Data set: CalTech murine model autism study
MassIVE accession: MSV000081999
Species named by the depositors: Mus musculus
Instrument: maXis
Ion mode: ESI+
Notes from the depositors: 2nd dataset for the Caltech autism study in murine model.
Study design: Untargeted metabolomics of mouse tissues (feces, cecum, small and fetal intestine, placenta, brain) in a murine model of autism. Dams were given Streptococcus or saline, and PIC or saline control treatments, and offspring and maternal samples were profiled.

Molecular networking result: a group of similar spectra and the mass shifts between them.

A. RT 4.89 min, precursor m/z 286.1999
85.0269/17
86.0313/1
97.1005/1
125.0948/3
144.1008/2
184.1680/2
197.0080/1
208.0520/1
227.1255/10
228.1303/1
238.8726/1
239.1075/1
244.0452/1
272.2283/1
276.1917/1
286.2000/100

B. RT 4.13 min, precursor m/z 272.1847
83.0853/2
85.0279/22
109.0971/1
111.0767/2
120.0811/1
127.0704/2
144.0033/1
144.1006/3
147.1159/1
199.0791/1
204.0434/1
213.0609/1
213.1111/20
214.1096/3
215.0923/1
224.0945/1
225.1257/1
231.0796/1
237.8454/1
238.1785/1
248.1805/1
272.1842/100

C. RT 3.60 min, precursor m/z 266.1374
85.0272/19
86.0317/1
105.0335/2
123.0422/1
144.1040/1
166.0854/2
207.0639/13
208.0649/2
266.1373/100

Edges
A vs C: delta m/z 20.0625, +CH8
A vs B: delta m/z 14.0152, +CH2

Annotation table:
A: Lipid: CAR 8:1 (C15H27NO4, [M+H]+).
C: Level 2: Benzoyl-carnitine | C14H20NO4 | [M]+ | C[N+](C)(C)CC(CC(=O)O)OC(=O)c1ccccc1
B: acylcarnitine; CAR 7:1; C14H25NO4; [M+H]+.
